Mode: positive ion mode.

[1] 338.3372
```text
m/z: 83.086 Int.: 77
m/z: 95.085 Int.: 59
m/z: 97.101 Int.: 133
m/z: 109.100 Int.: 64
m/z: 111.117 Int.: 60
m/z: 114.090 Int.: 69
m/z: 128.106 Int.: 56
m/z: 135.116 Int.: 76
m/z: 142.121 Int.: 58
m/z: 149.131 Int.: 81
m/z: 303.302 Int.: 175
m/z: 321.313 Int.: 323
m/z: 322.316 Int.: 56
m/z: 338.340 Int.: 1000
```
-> Ion C22H44NO+, likely [M+H]+ of C22H43NO; structure open. (p = 0.98). Eluted at 12.9 min.
Peaks: m/z 338.340 C22H44NO+ (precursor); m/z 321.313 C22H41O+ (loss of NH3); m/z 303.302 C22H39+ (loss of H2O + NH3); m/z 149.131 C11H17+; m/z 142.121 C8H16NO+; m/z 135.116 C10H15+; m/z 128.106 C7H14NO+; m/z 114.090 C6H12NO+; m/z 111.117 C8H15+; m/z 109.100 C8H13+; m/z 97.101 C7H13+; m/z 95.085 C7H11+; m/z 83.086 C6H11+

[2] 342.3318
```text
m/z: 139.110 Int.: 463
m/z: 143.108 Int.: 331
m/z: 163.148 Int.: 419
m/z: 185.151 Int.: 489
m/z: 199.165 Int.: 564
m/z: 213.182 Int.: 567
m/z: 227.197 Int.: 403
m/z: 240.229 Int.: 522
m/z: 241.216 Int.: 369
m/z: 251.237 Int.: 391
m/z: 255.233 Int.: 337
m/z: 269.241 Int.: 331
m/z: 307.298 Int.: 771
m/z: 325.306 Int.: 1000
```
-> The ion is C21H44NO2+. (p = 0.99). Eluted at 13.0 min.
Peaks: m/z 325.306 C21H41O2+ (loss of NH3); m/z 307.298 C21H39O+ (loss of H2O + NH3); m/z 255.233 C16H31O2+ (loss of C5H13N); m/z 241.216 C15H29O2+; m/z 240.229 C15H30NO+; m/z 163.148 C12H19+; m/z 143.108 C8H15O2+; m/z 139.110 C9H15O+

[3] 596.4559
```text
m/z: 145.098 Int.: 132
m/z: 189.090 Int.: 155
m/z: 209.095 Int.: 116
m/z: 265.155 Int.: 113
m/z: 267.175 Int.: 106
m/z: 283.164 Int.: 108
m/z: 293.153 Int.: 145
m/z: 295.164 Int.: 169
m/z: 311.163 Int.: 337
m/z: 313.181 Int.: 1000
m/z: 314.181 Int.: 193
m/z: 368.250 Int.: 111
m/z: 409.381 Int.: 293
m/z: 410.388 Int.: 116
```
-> Unassigned. Eluted at 13.4 min.

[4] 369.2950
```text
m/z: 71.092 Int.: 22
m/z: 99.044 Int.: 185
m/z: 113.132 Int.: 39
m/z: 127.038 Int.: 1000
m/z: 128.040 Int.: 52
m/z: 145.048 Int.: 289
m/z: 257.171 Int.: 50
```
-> Ion C22H41O4+, likely [M+H]+ of C22H40O4; structure open. Class: Fatty Acyls. (p = 0.97). Eluted at 13.4 min.
Peaks: m/z 145.048 C6H9O4+; m/z 127.038 C6H7O3+; m/z 99.044 C5H7O2+

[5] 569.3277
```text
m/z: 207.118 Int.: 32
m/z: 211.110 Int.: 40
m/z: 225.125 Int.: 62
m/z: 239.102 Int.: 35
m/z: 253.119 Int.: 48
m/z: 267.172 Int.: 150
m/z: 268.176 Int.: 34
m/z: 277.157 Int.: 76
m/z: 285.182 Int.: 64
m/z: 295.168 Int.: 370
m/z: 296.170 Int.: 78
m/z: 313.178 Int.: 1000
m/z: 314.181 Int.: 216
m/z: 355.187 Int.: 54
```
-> Unassigned. Eluted at 14.2 min.

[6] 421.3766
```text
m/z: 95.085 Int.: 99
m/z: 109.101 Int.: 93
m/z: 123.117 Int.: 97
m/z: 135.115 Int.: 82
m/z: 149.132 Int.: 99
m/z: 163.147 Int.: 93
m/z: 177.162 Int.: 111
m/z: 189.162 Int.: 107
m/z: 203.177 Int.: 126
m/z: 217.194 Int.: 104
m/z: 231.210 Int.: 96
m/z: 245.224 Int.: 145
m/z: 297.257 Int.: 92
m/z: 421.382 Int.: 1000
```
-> The ion is C31H49+. (p = 0.93). Eluted at 14.4 min.
Peaks: m/z 421.382 C31H49+ (precursor); m/z 297.257 C22H33+; m/z 245.224 C18H29+; m/z 231.210 C17H27+; m/z 217.194 C16H25+; m/z 203.177 C15H23+; m/z 189.162 C14H21+; m/z 177.162 C13H21+; m/z 163.147 C12H19+; m/z 149.132 C11H17+; m/z 135.115 C10H15+; m/z 123.117 C9H15+; m/z 109.101 C8H13+; m/z 95.085 C7H11+

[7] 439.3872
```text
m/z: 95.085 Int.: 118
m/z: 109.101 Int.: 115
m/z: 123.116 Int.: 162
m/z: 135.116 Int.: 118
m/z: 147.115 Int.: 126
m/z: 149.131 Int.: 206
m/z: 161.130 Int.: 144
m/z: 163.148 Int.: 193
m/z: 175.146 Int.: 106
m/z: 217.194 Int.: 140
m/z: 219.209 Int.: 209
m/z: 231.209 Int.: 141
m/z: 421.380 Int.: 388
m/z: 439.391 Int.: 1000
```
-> Formula only (level 4): ion C26H51N2O3+; adduct uncertain. Eluted at 14.5 min.
Peaks: m/z 439.391 C26H51N2O3+ (precursor); m/z 421.380 C26H49N2O2+ (loss of H2O); m/z 219.209 C16H27+; m/z 217.194 C16H25+; m/z 175.146 C13H19+; m/z 163.148 C12H19+; m/z 161.130 C12H17+; m/z 149.131 C11H17+; m/z 135.116 C10H15+; m/z 123.116 C9H15+; m/z 109.101 C8H13+; m/z 95.085 C7H11+

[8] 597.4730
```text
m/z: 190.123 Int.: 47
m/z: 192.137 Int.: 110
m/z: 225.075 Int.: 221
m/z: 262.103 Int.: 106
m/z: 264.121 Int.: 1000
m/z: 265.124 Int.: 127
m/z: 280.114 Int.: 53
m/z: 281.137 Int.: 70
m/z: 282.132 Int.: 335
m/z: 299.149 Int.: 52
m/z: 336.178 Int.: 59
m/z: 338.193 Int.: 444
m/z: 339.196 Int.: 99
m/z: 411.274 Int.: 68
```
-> No confident match or formula. Eluted at 15.3 min.

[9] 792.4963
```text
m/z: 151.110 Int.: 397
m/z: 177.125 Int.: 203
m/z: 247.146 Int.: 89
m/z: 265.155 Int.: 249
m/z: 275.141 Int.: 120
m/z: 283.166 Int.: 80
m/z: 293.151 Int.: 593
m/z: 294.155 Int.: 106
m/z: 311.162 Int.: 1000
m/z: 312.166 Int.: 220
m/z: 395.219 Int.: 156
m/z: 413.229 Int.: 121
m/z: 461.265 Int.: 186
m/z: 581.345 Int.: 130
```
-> No confident match or formula. Eluted at 16.0 min.

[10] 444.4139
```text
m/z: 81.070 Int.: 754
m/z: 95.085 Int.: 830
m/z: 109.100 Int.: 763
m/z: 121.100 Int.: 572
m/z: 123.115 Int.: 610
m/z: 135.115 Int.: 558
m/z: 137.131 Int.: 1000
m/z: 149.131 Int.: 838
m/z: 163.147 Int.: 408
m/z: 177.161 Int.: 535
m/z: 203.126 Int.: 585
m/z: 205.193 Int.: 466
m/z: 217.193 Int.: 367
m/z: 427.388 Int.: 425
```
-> The ion is C30H54NO+. (p = 1.00). Eluted at 16.1 min.
Candidates, with the chance of each: 2,3-Oxidosqualene, CC(C)=CCCC(C)=CCCC(C)=CCCC=C(C)CCC=C(C)CCC1OC1(C)C as [M+NH4]+ (0.26); CC(C)=CCCC(C)(O)C1CCC2(C)C1CCC1C3(C)CCC(N)C(C)(C)C3CCC12C as [M+H]+ (0.04); other (0.70)
Peaks: m/z 427.388 C30H51O+ (loss of NH3); m/z 217.193 C16H25+; m/z 205.193 C15H25+; m/z 177.161 C13H21+; m/z 163.147 C12H19+; m/z 149.131 C11H17+; m/z 137.131 C10H17+; m/z 135.115 C10H15+; m/z 123.115 C9H15+; m/z 121.100 C9H13+; m/z 109.100 C8H13+; m/z 95.085 C7H11+; m/z 81.070 C6H9+

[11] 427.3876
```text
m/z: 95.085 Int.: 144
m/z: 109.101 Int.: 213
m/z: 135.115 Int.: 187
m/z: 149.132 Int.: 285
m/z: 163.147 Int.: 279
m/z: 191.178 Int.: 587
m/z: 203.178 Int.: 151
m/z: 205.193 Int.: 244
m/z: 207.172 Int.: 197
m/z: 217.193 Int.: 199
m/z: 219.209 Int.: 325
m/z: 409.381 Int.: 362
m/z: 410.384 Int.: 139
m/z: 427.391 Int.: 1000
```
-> Precursor ion composition C25H51N2O3+; no structure assigned. Eluted at 17.0 min.
Peaks: m/z 427.391 C25H51N2O3+ (precursor); m/z 409.381 C25H49N2O2+ (loss of H2O); m/z 217.193 C16H25+; m/z 205.193 C15H25+; m/z 203.178 C15H23+; m/z 191.178 C14H23+; m/z 163.147 C12H19+; m/z 149.132 C11H17+; m/z 135.115 C10H15+; m/z 109.101 C8H13+; m/z 95.085 C7H11+

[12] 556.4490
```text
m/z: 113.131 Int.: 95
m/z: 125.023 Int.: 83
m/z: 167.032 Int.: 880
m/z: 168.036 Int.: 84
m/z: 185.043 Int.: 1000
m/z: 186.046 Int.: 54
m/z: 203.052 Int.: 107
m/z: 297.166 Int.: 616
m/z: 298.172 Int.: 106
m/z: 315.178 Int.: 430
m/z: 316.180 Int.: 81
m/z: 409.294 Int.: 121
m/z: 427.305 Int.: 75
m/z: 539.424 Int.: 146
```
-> Ion C32H62NO6+, likely [M+NH4]+ of C32H58O6; structure open. Class: Fatty Acyls. (p = 0.99). Eluted at 17.3 min.
Peaks: m/z 539.424 C32H59O6+ (loss of NH3); m/z 427.305 C24H43O6+; m/z 315.178 C16H27O6+; m/z 185.043 C8H9O5+; m/z 167.032 C8H7O4+; m/z 125.023 C6H5O3+; m/z 113.131 C8H17+

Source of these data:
Species: Euphorbia lathyris
Acquired on: Maxis II q-TOF
Preparation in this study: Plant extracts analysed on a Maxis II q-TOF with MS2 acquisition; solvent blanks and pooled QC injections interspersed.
Sample metadata: material: stem
Study: Various plant parts
